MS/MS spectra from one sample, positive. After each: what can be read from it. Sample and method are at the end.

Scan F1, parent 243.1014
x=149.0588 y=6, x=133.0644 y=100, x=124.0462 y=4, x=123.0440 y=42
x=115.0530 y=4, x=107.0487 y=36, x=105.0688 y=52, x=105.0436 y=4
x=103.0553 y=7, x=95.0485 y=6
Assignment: [M+H]+ of Equol (C15H14O3); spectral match. Oc1ccc(C2COc3cc(O)ccc3C2)cc1 No standard was run, so an isomer is possible. Belongs to Isoflavonoids. RT = 5.2 min.
Fragment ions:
  95.0485 = C6H7O+ (piece *c1ccc(O)cc1)
  105.0688 = C8H9+ (C7H6O3 lost)
  107.0487 = C7H7O+ hydroxybenzyl
  123.0440 = C7H7O2+ (C8H8O lost)
  133.0644 = C9H9O+ (C6H6O2 lost)
  149.0588 = C9H9O2+ (piece *C1COc2cc(O)ccc2C1)

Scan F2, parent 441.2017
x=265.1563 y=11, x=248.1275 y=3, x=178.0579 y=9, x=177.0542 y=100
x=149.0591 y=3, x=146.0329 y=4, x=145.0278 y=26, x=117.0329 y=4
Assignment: [M+H]+ of C24H28N2O6. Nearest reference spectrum Diferuloyl putrescine, COc1cc(C=CC(=O)NCCCCNC(=O)C=Cc2ccc(O)c(OC)c2)ccc1O; the fit is partial, so an isomer is as likely. Class: Phenols. RT = 4.8 min.
Fragment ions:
  117.0329 = C8H5O+
  145.0278 = C9H5O2+
  149.0591 = C9H9O2+
  177.0542 = C10H9O3+
  248.1275 = C14H18NO3+ (C10H11NO3 lost)
  265.1563 = C19H21O+ (C5H8N2O5 lost)

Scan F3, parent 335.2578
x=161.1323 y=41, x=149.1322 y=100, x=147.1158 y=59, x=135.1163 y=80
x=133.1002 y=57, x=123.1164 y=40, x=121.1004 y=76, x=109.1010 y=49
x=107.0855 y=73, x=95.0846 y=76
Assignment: Composition C21H35O3+; not identified further. Confidence 1.00. RT = 5.8 min.
Fragment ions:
  95.0846 = C7H11+
  107.0855 = C8H11+
  109.1010 = C8H13+
  121.1004 = C9H13+
  123.1164 = C9H15+
  133.1002 = C10H13+
  135.1163 = C10H15+
  147.1158 = C11H15+ (C10H20O3 lost)
  149.1322 = C11H17+ (C10H18O3 lost)
  161.1323 = C12H17+ (C9H18O3 lost)

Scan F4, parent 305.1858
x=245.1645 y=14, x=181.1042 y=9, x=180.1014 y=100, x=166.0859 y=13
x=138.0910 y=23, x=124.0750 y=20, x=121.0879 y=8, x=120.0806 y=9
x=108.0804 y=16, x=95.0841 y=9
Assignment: Composition C17H25N2O3+; not identified further. Confidence 0.98. RT = 4.5 min.
Fragment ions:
  108.0804 = C7H10N+ (C10H15NO3 lost)
  120.0806 = C8H10N+ (C9H15NO3 lost)
  124.0750 = C7H10NO+ (C10H15NO2 lost)
  138.0910 = C8H12NO+ (C9H13NO2 lost)
  166.0859 = C9H12NO2+ (C8H13NO lost)
  180.1014 = C10H14NO2+ (C7H11NO lost)
  245.1645 = C15H21N2O+ (C2H4O2 lost)

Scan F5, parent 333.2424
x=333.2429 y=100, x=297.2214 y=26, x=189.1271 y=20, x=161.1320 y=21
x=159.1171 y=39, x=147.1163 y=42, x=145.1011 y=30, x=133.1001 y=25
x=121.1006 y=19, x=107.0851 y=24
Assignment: Formula C21H32O3, ion [M+H]+. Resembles Alfaxalone (CC(=O)C1CCC2C3CCC4CC(O)CCC4(C)C3C(=O)CC12C) but not peak for peak; possibly an isomer. Class: Lipids and lipid-like molecules > Steroids and steroid derivatives. RT = 5.1 min.
Fragment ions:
  107.0851 = C8H11+
  121.1006 = C9H13+
  133.1001 = C10H13+
  145.1011 = C11H13+ (C10H20O3 lost)
  147.1163 = C11H15+ (C10H18O3 lost)
  159.1171 = C12H15+ (C9H18O3 lost)
  189.1271 = C13H17O+ (C8H16O2 lost)
  297.2214 = C21H29O+ (2 H2O lost)
  333.2429 = C21H33O3+ (precursor)

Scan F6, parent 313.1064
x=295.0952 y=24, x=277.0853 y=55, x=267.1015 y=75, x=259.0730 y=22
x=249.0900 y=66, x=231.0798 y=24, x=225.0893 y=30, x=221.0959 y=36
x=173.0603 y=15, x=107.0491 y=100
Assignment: Ion C18H17O5+, likely [M+H]+ of C18H16O5; structure open. Confidence 0.91. RT = 4.5 min.
Fragment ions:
  107.0491 = C7H7O+
  221.0959 = C16H13O+ (C2H4O4 lost)
  225.0893 = C15H13O2+ (C3H4O3 lost)
  231.0798 = C17H11O+ (CH6O4 lost)
  249.0900 = C17H13O2+ (CH2O2 + H2O lost)
  259.0730 = C18H11O2+ (3 H2O lost)
  267.1015 = C17H15O3+ (CH2O2 lost)
  277.0853 = C18H13O3+ (2 H2O lost)
  295.0952 = C18H15O4+ (H2O lost)

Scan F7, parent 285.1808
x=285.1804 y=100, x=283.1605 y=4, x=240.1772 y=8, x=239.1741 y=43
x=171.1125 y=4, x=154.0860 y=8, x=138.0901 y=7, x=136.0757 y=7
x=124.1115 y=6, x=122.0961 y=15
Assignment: Composition C14H25N2O4+; not identified further. Confidence 0.96. RT = 4.0 min.
Fragment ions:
  122.0961 = C8H12N+ (C6H13NO4 lost)
  124.1115 = C8H14N+ (C6H11NO4 lost)
  136.0757 = C8H10NO+ (C6H15NO3 lost)
  138.0901 = C8H12NO+ (C6H13NO3 lost)
  154.0860 = C8H12NO2+ (C6H13NO2 lost)
  171.1125 = C8H15N2O2+ (C6H10O2 lost)
  239.1741 = C13H23N2O2+ (CH2O2 lost)
  285.1804 = C14H25N2O4+ (precursor)

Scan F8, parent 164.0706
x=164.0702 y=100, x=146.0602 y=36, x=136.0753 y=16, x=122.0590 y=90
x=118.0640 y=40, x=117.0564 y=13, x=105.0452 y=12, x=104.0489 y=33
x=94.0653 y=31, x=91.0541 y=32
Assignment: Ion C9H10NO2+, likely [M+H]+ of C9H9NO2; structure open. Confidence 0.97. RT = 4.0 min.
Possible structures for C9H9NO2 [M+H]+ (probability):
  O=C1CCc2cccc(O)c2N1 25%
  5-hydroxy-3,4-dihydro-2(1h)-quinolinone, O=C1CCc2c(O)cccc2N1 11%
  O=C1CCc2cc(O)ccc2N1 6%
  none of these 58%
Fragment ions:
  91.0541 = C7H7+ (C2H3NO2 lost)
  94.0653 = C6H8N+ (C3H2O2 lost)
  104.0489 = C7H6N+ (C2H4O2 lost)
  117.0564 = C8H7N+•
  118.0640 = C8H8N+ (CH2O2 lost)
  122.0590 = C7H8NO+ (C2H2O lost)
  136.0753 = C8H10NO+ (CO lost)
  146.0602 = C9H8NO+ (H2O lost)
  164.0702 = C9H10NO2+ (precursor)

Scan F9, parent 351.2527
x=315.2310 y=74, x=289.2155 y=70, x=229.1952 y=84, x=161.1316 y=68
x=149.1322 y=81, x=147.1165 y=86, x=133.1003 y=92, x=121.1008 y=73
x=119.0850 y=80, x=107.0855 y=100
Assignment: Ion C21H35O4+, likely [M+H]+ of C21H34O4; structure open. Confidence 0.71. RT = 5.3 min.
Possible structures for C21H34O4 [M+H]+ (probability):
  Pregnanetriolone, CC(O)C1(O)CCC2C3CCC4CC(O)CCC4(C)C3C(=O)CC21C 6%
  Tetrahydrocorticosterone, CC12CC(O)C3C(CCC4CC(O)CCC43C)C1CCC2C(=O)CO 6%
  Tetrahydrodeoxycortisol, CC12CCC(O)CC1CCC1C2CCC2(C)C1CCC2(O)C(=O)CO 5%
  CC12CCC(O)CC1CCC1C2CCC2(C)C1CCC2(O)CC(=O)O 5%
  none of these 78%
Fragment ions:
  107.0855 = C8H11+
  119.0850 = C9H11+
  121.1008 = C9H13+
  133.1003 = C10H13+
  147.1165 = C11H15+
  149.1322 = C11H17+
  161.1316 = C12H17+ (C9H18O4 lost)
  229.1952 = C17H25+ (C4H10O4 lost)
  289.2155 = C19H29O2+ (C2H6O2 lost)
  315.2310 = C21H31O2+ (2 H2O lost)

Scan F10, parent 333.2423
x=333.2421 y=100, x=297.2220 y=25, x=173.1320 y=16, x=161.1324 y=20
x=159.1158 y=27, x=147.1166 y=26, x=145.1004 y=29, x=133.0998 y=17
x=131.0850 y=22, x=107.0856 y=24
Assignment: C21H32O3, [M+H]+: Alfaxalone or an isomer (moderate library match). C1CC2(C)C(CCC3C4CCC(C(C)=O)C4(C)CC(=O)C32)CC1O. (Lipids and lipid-like molecules > Steroids and steroid derivatives). RT = 5.1 min.
Fragment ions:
  107.0856 = C8H11+
  131.0850 = C10H11+
  133.0998 = C10H13+
  145.1004 = C11H13+ (C10H20O3 lost)
  147.1166 = C11H15+ (C10H18O3 lost)
  159.1158 = C12H15+ (C9H18O3 lost)
  173.1320 = C13H17+ (C8H16O3 lost)
  297.2220 = C21H29O+ (2 H2O lost)
  333.2421 = C21H33O3+ (precursor)

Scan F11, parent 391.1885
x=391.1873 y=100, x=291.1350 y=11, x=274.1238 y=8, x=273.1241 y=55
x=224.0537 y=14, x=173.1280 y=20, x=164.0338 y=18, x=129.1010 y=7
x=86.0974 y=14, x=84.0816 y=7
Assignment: No annotation. RT = 3.9 min

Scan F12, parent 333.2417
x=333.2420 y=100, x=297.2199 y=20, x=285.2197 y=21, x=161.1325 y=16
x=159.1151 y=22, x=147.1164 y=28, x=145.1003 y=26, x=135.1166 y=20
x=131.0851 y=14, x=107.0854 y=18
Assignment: Composition C21H33O3+; not identified further. Confidence 1.00. RT = 5.0 min.
Possible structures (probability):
  Alfaxalone, CC(=O)C1CCC2C3CCC4CC(O)CCC4(C)C3C(=O)CC12C as [M+H]+ 48%
  5beta-dihydrodeoxycorticosterone, CC12CCC(=O)CC1CCC1C2CCC2(C)C(C(=O)CO)CCC12 as [M+H]+ 21%
  Tetrahydrodeoxycortisol, CC12CCC(O)CC1CCC1C2CCC2(C)C1CCC2(O)C(=O)CO as [M+H-H2O]+ 6%
  CC12OCC34CCC5C(CCC6CC(O)CCC65C)C3(CCC14)O2 as [M+H]+ 4%
  none of these 21%
Fragment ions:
  107.0854 = C8H11+
  131.0851 = C10H11+
  135.1166 = C10H15+ (C11H18O3 lost)
  145.1003 = C11H13+ (C10H20O3 lost)
  147.1164 = C11H15+ (C10H18O3 lost)
  161.1325 = C12H17+ (C9H16O3 lost)
  285.2197 = C20H29O+ (CH4O2 lost)
  297.2199 = C21H29O+ (2 H2O lost)
  333.2420 = C21H33O3+ (precursor)

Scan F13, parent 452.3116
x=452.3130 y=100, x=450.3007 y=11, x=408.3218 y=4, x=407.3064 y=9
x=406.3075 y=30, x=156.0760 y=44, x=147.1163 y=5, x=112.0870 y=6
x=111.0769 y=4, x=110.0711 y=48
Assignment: Ion C24H42N3O5+, likely [M+H]+ of C24H41N3O5; structure open. Likely class: Carboxylic acids and derivatives. Confidence 0.92. RT = 5.1 min.
Possible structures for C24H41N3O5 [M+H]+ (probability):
  O=C(O)CCCCCCCCCCCCCCCCC(=O)NC(Cc1cnc[nH]1)C(=O)O (in silico) 12%
  O=C(CCCCCCCC1OC1CCCCCCCCO)NC(Cc1cnc[nH]1)C(=O)O (in silico) 4%
  none of these 84%
Fragment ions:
  110.0711 = C5H8N3+
  112.0870 = C5H10N3+
  147.1163 = C11H15+
  156.0760 = C6H10N3O2+
  408.3218 = C23H42N3O3+ (CO2 lost)
  452.3130 = C24H42N3O5+ (precursor)

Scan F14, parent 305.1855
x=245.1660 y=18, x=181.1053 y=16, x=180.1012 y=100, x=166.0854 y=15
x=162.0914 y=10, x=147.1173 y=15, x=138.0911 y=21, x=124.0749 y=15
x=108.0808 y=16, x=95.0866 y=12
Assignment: Composition C17H25N2O3+; not identified further. Confidence 0.98. RT = 4.5 min.
Fragment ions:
  108.0808 = C7H10N+ (C10H15NO3 lost)
  124.0749 = C7H10NO+ (C10H15NO2 lost)
  138.0911 = C8H12NO+ (C9H13NO2 lost)
  162.0914 = C10H12NO+ (C7H13NO2 lost)
  166.0854 = C9H12NO2+ (C8H13NO lost)
  180.1012 = C10H14NO2+ (C7H11NO lost)

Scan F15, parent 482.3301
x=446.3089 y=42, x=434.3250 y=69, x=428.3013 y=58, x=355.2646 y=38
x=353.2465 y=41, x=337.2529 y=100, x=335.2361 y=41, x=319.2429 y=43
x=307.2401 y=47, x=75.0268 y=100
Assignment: Ion C27H48NO4S+, likely [M+H]+ of C27H47NO4S; structure open. Likely class: Steroids and steroid derivatives. Confidence 0.97. RT = 5.7 min.
Possible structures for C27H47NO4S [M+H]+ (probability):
  CSCCNC(=O)CCC(C)C1CCC2C3C(O)C(O)C4CC(O)CCC4(C)C3CCC12C 47%
  CSCCNC(=O)CCC(C)C1CCC2C3C(O)CC4CC(O)CCC4(C)C3CC(O)C12C 6%
  none of these 47%
Fragment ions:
  75.0268 = C3H7S+
  319.2429 = C21H35S+ (C6H13NO4 lost)
  335.2361 = C24H31O+ (C3H17NO3S lost)
  353.2465 = C24H33O2+ (C3H15NO2S lost)
  355.2646 = C21H39O2S+ (C6H9NO2 lost)
  434.3250 = C26H44NO4+ (CH4S lost)
  446.3089 = C27H44NO2S+ (2 H2O lost)

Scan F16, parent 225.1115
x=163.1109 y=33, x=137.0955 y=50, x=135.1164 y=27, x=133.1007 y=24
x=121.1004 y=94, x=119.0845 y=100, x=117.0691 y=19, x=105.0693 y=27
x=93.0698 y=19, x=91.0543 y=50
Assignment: Composition C12H17O4+; not identified further. Confidence 1.00. RT = 4.1 min.
Fragment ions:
  91.0543 = C7H7+ (C5H10O4 lost)
  93.0698 = C7H9+ (C5H8O4 lost)
  105.0693 = C8H9+ (C4H8O4 lost)
  117.0691 = C9H9+ (C3H8O4 lost)
  119.0845 = C9H11+ (C3H6O4 lost)
  121.1004 = C9H13+ (C3H4O4 lost)
  133.1007 = C10H13+ (C2H4O4 lost)
  135.1164 = C10H15+ (C2H2O4 lost)
  137.0955 = C9H13O+ (C3H4O3 lost)
  163.1109 = C11H15O+ (CH2O3 lost)

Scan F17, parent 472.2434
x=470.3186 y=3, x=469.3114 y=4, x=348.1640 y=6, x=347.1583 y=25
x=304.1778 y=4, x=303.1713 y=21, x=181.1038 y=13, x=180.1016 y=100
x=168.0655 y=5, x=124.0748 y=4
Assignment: No annotation. RT = 4.9 min

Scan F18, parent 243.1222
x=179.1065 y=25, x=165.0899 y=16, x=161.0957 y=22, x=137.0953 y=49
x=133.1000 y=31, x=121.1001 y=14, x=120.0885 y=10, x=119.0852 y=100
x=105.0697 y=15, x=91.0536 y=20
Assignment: Ion C12H19O5+, likely [M+H]+ of C12H18O5; structure open. Confidence 0.97. RT = 4.1 min.
Fragment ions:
  91.0536 = C7H7+ (C5H12O5 lost)
  105.0697 = C8H9+ (C4H10O5 lost)
  119.0852 = C9H11+ (C3H8O5 lost)
  121.1001 = C9H13+ (C3H6O5 lost)
  133.1000 = C10H13+ (C2H6O5 lost)
  137.0953 = C9H13O+ (C3H6O4 lost)
  161.0957 = C11H13O+ (CH6O4 lost)
  165.0899 = C10H13O2+ (C2H6O3 lost)
  179.1065 = C11H15O2+ (CH2O2 + H2O lost)

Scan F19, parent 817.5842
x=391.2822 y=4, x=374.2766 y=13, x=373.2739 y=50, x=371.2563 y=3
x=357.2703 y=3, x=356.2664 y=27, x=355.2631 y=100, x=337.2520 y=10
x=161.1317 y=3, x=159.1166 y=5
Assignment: Composition C48H81O10+; not identified further. Likely class: Steroids and steroid derivatives. Confidence 1.00. RT = 5.5 min.
Possible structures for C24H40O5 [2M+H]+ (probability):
  cholic acid, CC(CCC(=O)O)C1CCC2C3C(O)CC4CC(O)CCC4(C)C3CC(O)C12C 30%
  none of these 70%
Fragment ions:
  159.1166 = C12H15+
  337.2520 = C24H33O+
  355.2631 = C24H35O2+
  373.2739 = C24H37O3+
  391.2822 = C24H39O4+

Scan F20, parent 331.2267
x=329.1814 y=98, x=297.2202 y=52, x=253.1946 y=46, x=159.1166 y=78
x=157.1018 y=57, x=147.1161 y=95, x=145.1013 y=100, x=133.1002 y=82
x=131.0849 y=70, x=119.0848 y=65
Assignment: Composition C21H31O3+; not identified further. Confidence 1.00. RT = 5.2 min.
Possible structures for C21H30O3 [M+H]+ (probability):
  Dehydroepiandrosterone acetate, CC(=O)OC1CCC2(C)C(=CCC3C4CCC(=O)C4(C)CCC32)C1 7%
  CC12CCC3C(CCC4CC5(CCC43C)CC(=O)O5)C1CCC2=O 6%
  none of these 87%
Fragment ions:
  119.0848 = C9H11+
  131.0849 = C10H11+
  133.1002 = C10H13+ (C11H18O3 lost)
  145.1013 = C11H13+ (C10H18O3 lost)
  147.1161 = C11H15+ (C10H16O3 lost)
  159.1166 = C12H15+ (C9H16O3 lost)
  253.1946 = C19H25+ (C2H6O3 lost)

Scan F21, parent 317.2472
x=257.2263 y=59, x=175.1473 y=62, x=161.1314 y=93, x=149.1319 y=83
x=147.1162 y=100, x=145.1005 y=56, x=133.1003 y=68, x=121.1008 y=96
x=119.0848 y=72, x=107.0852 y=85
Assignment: Composition C21H33O2+; not identified further. Likely class: Steroids and steroid derivatives. Confidence 1.00. RT = 5.8 min.
Fragment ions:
  107.0852 = C8H11+
  119.0848 = C9H11+ (C12H22O2 lost)
  121.1008 = C9H13+ (C12H20O2 lost)
  133.1003 = C10H13+ (C11H20O2 lost)
  145.1005 = C11H13+ (C10H20O2 lost)
  147.1162 = C11H15+ (C10H18O2 lost)
  149.1319 = C11H17+ (C10H16O2 lost)
  161.1314 = C12H17+ (C9H16O2 lost)
  175.1473 = C13H19+ (C8H14O2 lost)
  257.2263 = C19H29+ (C2H4O2 lost)

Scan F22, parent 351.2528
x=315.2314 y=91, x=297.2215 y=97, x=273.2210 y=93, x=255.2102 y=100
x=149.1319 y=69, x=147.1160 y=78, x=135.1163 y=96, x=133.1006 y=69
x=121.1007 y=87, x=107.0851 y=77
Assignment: Ion C21H35O4+, likely [M+H]+ of C21H34O4; structure open. Confidence 0.89. RT = 5.8 min.
Fragment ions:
  107.0851 = C8H11+
  121.1007 = C9H13+
  133.1006 = C10H13+
  135.1163 = C10H15+
  147.1160 = C11H15+
  149.1319 = C11H17+
  255.2102 = C19H27+ (C2H8O4 lost)
  273.2210 = C19H29O+ (C2H6O3 lost)
  297.2215 = C21H29O+ (3 H2O lost)
  315.2314 = C21H31O2+ (2 H2O lost)

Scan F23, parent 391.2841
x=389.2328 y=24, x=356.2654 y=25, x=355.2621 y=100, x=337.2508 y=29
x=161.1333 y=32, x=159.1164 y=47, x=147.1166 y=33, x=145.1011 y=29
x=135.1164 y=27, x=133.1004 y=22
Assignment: Composition C24H39O4+; not identified further. Likely class: Steroids and steroid derivatives. Confidence 1.00. RT = 5.4 min.
Fragment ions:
  133.1004 = C10H13+
  135.1164 = C10H15+
  145.1011 = C11H13+
  147.1166 = C11H15+
  159.1164 = C12H15+
  337.2508 = C24H33O+ (3 H2O lost)
  355.2621 = C24H35O2+ (2 H2O lost)

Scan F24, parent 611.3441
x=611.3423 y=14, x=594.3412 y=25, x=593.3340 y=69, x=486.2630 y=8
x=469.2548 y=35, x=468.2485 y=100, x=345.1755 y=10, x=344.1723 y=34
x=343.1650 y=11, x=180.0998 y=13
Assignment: Ion C33H47N4O7+, likely [M+H]+ of C33H46N4O7; structure open. Likely class: Tetrapyrroles and derivatives. Confidence 0.97. RT = 4.8 min.
Possible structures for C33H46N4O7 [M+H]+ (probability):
  CCC1C(C=C2NC(Cc3[nH]c(CC4NC(=O)C(C(C)O)=C4C)c(C)c3CCC(=O)O)=C(CCC(=O)O)C2C)NC(=O)C1C 6%
  CC=C1C(O)NC(Cc2[nH]c(C=c3[nH]c(=C(O)C4NC(=O)C(C)C4CC)c(C)c3CCC(=O)O)c(CCC(=O)O)c2C)C1C 6%
  none of these 88%
Fragment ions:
  180.0998 = C8H12N4O+•
  343.1650 = C19H23N2O4+
  344.1723 = C19H24N2O4+•
  468.2485 = C26H34N3O5+ (C7H13NO2 lost)
  486.2630 = C31H36NO4+ (C2H11N3O3 lost)
  593.3340 = C33H45N4O6+ (H2O lost)
  594.3412 = C33H46N4O6+•
  611.3423 = C33H47N4O7+ (precursor)

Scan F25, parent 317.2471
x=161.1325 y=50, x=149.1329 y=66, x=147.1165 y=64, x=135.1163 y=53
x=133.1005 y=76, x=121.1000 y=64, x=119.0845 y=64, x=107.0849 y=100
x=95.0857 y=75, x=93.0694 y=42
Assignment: Composition C21H33O2+; not identified further. Confidence 1.00. RT = 5.9 min.
Fragment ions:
  93.0694 = C7H9+
  95.0857 = C7H11+
  107.0849 = C8H11+
  119.0845 = C9H11+ (C12H22O2 lost)
  121.1000 = C9H13+ (C12H20O2 lost)
  133.1005 = C10H13+ (C11H20O2 lost)
  135.1163 = C10H15+ (C11H18O2 lost)
  147.1165 = C11H15+ (C10H18O2 lost)
  149.1329 = C11H17+ (C10H16O2 lost)
  161.1325 = C12H17+ (C9H16O2 lost)

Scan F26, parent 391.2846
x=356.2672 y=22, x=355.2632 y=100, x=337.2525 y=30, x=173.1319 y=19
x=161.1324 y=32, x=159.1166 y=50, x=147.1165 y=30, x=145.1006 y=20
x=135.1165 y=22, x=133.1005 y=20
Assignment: Ion C24H39O4+, likely [M+H]+ of C24H38O4; structure open. Likely class: Steroids and steroid derivatives. Confidence 0.81. RT = 5.5 min.
Possible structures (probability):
  CC(CCC(=O)O)C1CCC2C3CC(=O)C4CC(O)CCC4(C)C3CCC12C as [M+H]+ 16%
  3beta,7beta-Dihydroxychol-5-en-24-oic Acid, CC(CCC(=O)O)C1CCC2C3C(O)C=C4CC(O)CCC4(C)C3CCC12C as [M+H]+ 6%
  Muricholic acid, CC(CCC(=O)O)C1CCC2C3C(O)C(O)C4CC(O)CCC4(C)C3CCC12C as [M+H-H2O]+ 4%
  12alpha-hydroxy-3-oxo-5beta-cholan-24-oate, CC(CCC(=O)O)C1CCC2C3CCC4CC(=O)CCC4(C)C3CC(O)C12C as [M+H]+ 4%
  none of these 70%
Fragment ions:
  133.1005 = C10H13+
  135.1165 = C10H15+
  145.1006 = C11H13+
  147.1165 = C11H15+
  159.1166 = C12H15+
  161.1324 = C12H17+
  173.1319 = C13H17+
  337.2525 = C24H33O+ (3 H2O lost)
  355.2632 = C24H35O2+ (2 H2O lost)

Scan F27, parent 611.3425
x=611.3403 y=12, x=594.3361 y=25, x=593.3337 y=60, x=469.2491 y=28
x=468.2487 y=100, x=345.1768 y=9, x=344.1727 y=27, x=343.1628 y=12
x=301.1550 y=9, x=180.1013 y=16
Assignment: Ion C33H47N4O7+, likely [M+H]+ of C33H46N4O7; structure open. Likely class: Tetrapyrroles and derivatives. Confidence 0.98. RT = 4.8 min.
Possible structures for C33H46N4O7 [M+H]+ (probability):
  CCC1C(C=C2NC(Cc3[nH]c(CC4NC(=O)C(C(C)O)=C4C)c(C)c3CCC(=O)O)=C(CCC(=O)O)C2C)NC(=O)C1C 6%
  CC=C1C(O)NC(Cc2[nH]c(C=c3[nH]c(=C(O)C4NC(=O)C(C)C4CC)c(C)c3CCC(=O)O)c(CCC(=O)O)c2C)C1C 6%
  none of these 88%
Fragment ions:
  180.1013 = C10H14NO2+
  301.1550 = C17H21N2O3+
  343.1628 = C19H23N2O4+
  344.1727 = C22H22N3O+
  468.2487 = C26H34N3O5+ (C7H13NO2 lost)
  593.3337 = C33H45N4O6+ (H2O lost)
  611.3403 = C33H47N4O7+ (precursor)

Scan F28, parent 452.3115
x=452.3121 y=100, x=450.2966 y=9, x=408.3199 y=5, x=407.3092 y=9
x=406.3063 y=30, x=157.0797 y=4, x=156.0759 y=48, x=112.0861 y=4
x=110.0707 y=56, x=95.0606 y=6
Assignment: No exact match. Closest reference: FA 18:2 amide of histidine ([M+H]+ 418.3064), shifted by +34.0055 (+H2O2). So [M+H]+ of C24H41N3O5. Probably two hydroxyls across a double bond; the site is not known. The formula is firmer than the structure. RT = 5.0 min.
Fragment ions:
  95.0606 = C5H7N2+
  110.0707 = C5H8N3+
  112.0861 = C5H10N3+
  156.0759 = C6H10N3O2+
  406.3063 = C23H40N3O3+ (CH2O2 lost)
  452.3121 = C24H42N3O5+ (precursor)

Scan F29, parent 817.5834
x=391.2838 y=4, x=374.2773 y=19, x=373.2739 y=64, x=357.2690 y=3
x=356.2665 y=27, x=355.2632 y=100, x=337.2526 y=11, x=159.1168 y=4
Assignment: Composition C48H81O10+; not identified further. Likely class: Steroids and steroid derivatives. Confidence 1.00. RT = 5.5 min.
Possible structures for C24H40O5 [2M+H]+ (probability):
  cholic acid, CC(CCC(=O)O)C1CCC2C3C(O)CC4CC(O)CCC4(C)C3CC(O)C12C 30%
  none of these 70%
Fragment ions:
  159.1168 = C12H15+
  337.2526 = C24H33O+
  355.2632 = C24H35O2+
  373.2739 = C24H37O3+

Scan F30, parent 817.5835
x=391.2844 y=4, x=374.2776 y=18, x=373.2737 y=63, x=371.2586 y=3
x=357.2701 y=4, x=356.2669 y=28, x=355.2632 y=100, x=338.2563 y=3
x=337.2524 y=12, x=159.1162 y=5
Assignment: Composition C48H81O10+; not identified further. Likely class: Steroids and steroid derivatives. Confidence 1.00. RT = 5.5 min.
Possible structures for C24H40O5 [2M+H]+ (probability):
  cholic acid, CC(CCC(=O)O)C1CCC2C3C(O)CC4CC(O)CCC4(C)C3CC(O)C12C 30%
  none of these 70%
Fragment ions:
  159.1162 = C12H15+
  337.2524 = C24H33O+
  355.2632 = C24H35O2+
  373.2737 = C24H37O3+
  391.2844 = C24H39O4+

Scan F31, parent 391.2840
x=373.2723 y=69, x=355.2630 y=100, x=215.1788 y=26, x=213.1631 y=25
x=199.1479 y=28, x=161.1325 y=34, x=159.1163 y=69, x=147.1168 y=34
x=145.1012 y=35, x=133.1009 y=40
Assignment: Ion C24H39O4+, likely [M+H]+ of C24H38O4; structure open. Likely class: Steroids and steroid derivatives. Confidence 0.80. RT = 6.1 min.
Possible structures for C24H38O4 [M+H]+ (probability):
  CC(CCC(=O)O)C1CCC2C3CC(=O)C4CC(O)CCC4(C)C3CCC12C 9%
  3beta,7beta-Dihydroxychol-5-en-24-oic Acid, CC(CCC(=O)O)C1CCC2C3C(O)C=C4CC(O)CCC4(C)C3CCC12C 5%
  none of these 86%
Fragment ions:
  133.1009 = C10H13+
  145.1012 = C11H13+
  147.1168 = C11H15+
  159.1163 = C12H15+
  161.1325 = C12H17+
  199.1479 = C15H19+ (C9H20O4 lost)
  213.1631 = C16H21+ (C8H18O4 lost)
  215.1788 = C16H23+ (C8H16O4 lost)
  355.2630 = C24H35O2+ (2 H2O lost)
  373.2723 = C24H37O3+ (H2O lost)

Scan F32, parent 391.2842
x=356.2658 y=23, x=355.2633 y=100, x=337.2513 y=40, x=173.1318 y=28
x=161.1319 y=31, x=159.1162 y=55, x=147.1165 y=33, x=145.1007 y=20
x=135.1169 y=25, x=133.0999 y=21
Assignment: Ion C24H39O4+, likely [M+H]+ of C24H38O4; structure open. Likely class: Steroids and steroid derivatives. Confidence 0.81. RT = 5.5 min.
Possible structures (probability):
  CC(CCC(=O)O)C1CCC2C3CC(=O)C4CC(O)CCC4(C)C3CCC12C as [M+H]+ 16%
  3beta,7beta-Dihydroxychol-5-en-24-oic Acid, CC(CCC(=O)O)C1CCC2C3C(O)C=C4CC(O)CCC4(C)C3CCC12C as [M+H]+ 6%
  Muricholic acid, CC(CCC(=O)O)C1CCC2C3C(O)C(O)C4CC(O)CCC4(C)C3CCC12C as [M+H-H2O]+ 4%
  12alpha-hydroxy-3-oxo-5beta-cholan-24-oate, CC(CCC(=O)O)C1CCC2C3CCC4CC(=O)CCC4(C)C3CC(O)C12C as [M+H]+ 4%
  none of these 70%
Fragment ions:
  133.0999 = C10H13+
  135.1169 = C10H15+
  145.1007 = C11H13+
  147.1165 = C11H15+
  159.1162 = C12H15+
  161.1319 = C12H17+
  173.1318 = C13H17+
  337.2513 = C24H33O+ (3 H2O lost)
  355.2633 = C24H35O2+ (2 H2O lost)

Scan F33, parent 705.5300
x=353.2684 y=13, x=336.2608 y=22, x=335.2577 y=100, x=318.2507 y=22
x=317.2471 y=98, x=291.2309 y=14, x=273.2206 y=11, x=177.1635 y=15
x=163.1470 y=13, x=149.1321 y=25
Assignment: Composition C42H73O8+; not identified further. Confidence 0.95. RT = 5.9 min.
Fragment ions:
  149.1321 = C11H17+
  163.1470 = C12H19+
  177.1635 = C13H21+
  273.2206 = C19H29O+
  291.2309 = C19H31O2+
  317.2471 = C21H33O2+
  335.2577 = C21H35O3+
  353.2684 = C21H37O4+

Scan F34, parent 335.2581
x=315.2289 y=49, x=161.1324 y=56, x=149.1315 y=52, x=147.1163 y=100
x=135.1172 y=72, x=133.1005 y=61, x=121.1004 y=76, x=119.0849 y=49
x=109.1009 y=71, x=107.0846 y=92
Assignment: Ion C21H35O3+, likely [M+H]+ of C21H34O3; structure open. Likely class: Steroids and steroid derivatives. Confidence 0.80. RT = 6.0 min.
Possible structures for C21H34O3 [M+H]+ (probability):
  11-Keto-pregnanediol, CC(O)C1CCC2C3CCC4CC(O)CCC4(C)C3C(=O)CC12C 22%
  CC(=O)C1(O)CCC2C3CCC4CC(O)CCC4(C)C3CCC21C 21%
  CC1OC(O)C23CCC4C(CCC5CC(O)CCC54C)C2CCC13 3%
  none of these 54%
Fragment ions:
  107.0846 = C8H11+
  109.1009 = C8H13+
  119.0849 = C9H11+
  121.1004 = C9H13+
  133.1005 = C10H13+
  135.1172 = C10H15+
  147.1163 = C11H15+ (C10H20O3 lost)
  149.1315 = C11H17+ (C10H18O3 lost)
  161.1324 = C12H17+ (C9H18O3 lost)

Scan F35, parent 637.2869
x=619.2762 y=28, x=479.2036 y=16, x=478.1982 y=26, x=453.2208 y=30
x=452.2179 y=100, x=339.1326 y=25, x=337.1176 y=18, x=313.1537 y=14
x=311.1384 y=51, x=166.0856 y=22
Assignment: Ion C33H41N4O9+, likely [M+H]+ of C33H40N4O9; structure open. Confidence 0.94. RT = 4.3 min.
Possible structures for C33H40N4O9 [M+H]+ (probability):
  CC1=C(CCC(=O)O)C(=Cc2[nH]c(CC3NC(=O)C(C(O)CO)=C3C)c(C)c2CCC(=O)O)N=C1C=C1NC(=O)C(C)=C1CCO (in silico) 6%
  Cc1c(C=O)[nH]c(Cc2[nH]c3c(c2C)C(=O)C(C(=O)O)C3c2[nH]c(CC3NC(=O)C(CO)C3C)c(C)c2CCC(=O)O)c1CCO (in silico) 4%
  none of these 90%
Fragment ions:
  166.0856 = C9H12NO2+
  311.1384 = C18H19N2O3+
  313.1537 = C18H21N2O3+
  337.1176 = C19H17N2O4+
  339.1326 = C19H19N2O4+
  479.2036 = C28H31O7+ (C5H10N4O2 lost)
  619.2762 = C33H39N4O8+ (H2O lost)

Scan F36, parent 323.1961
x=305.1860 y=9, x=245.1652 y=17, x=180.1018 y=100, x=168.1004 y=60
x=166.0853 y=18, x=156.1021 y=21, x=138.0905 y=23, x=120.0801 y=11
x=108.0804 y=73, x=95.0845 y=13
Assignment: Tentative composition C17H27N2O4+. Confidence 0.64. RT = 4.5 min.
Fragment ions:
  95.0845 = C7H11+
  108.0804 = C7H10N+
  120.0801 = C8H10N+
  138.0905 = C8H12NO+ (C9H15NO3 lost)
  156.1021 = C8H14NO2+ (C9H13NO2 lost)
  166.0853 = C9H12NO2+ (C8H15NO2 lost)
  168.1004 = C9H14NO2+ (C8H13NO2 lost)
  180.1018 = C10H14NO2+ (C7H13NO2 lost)
  245.1652 = C15H21N2O+ (C2H6O3 lost)
  305.1860 = C17H25N2O3+ (H2O lost)

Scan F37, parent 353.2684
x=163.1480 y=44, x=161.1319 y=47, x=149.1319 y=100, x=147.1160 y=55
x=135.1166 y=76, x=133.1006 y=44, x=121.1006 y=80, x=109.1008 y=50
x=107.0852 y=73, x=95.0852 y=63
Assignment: Ion C21H37O4+, likely [M+H]+ of C21H36O4; structure open. Confidence 0.85. RT = 5.9 min.
Fragment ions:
  95.0852 = C7H11+
  107.0852 = C8H11+
  109.1008 = C8H13+
  121.1006 = C9H13+
  133.1006 = C10H13+
  135.1166 = C10H15+
  147.1160 = C11H15+
  149.1319 = C11H17+
  161.1319 = C12H17+ (C9H20O4 lost)
  163.1480 = C12H19+ (C9H18O4 lost)

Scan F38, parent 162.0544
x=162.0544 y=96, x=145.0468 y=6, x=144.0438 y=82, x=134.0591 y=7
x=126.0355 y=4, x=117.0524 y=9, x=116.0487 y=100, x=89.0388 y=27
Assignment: Ion C9H8NO2+, likely [M+H]+ of C9H7NO2; structure open. Confidence 0.98. RT = 3.9 min.
Possible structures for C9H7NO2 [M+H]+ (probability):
  2,4-Quinolinediol, Oc1cc(O)c2ccccc2n1 21%
  2,8-Quinolinediol, O=c1ccc2cccc(O)c2[nH]1 6%
  quinoline-2,6-diol, Oc1ccc2nc(O)ccc2c1 4%
  7-hydroxy-1H-quinolin-2-one, O=c1ccc2ccc(O)cc2[nH]1 4%
  none of these 65%
Fragment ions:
  89.0388 = C7H5+ (C2H3NO2 lost)
  116.0487 = C8H6N+ (CH2O2 lost)
  134.0591 = C8H8NO+ (CO lost)
  144.0438 = C9H6NO+ (H2O lost)
  162.0544 = C9H8NO2+ (precursor)

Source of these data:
Source: Rattus norvegicus
MS platform: impact
Study design: Untargeted LC-MS/MS metabolomics of rat cecal contents arranged in a 96-deep-well plate, with blank wells interleaved between samples.
Material: cecal content
Method: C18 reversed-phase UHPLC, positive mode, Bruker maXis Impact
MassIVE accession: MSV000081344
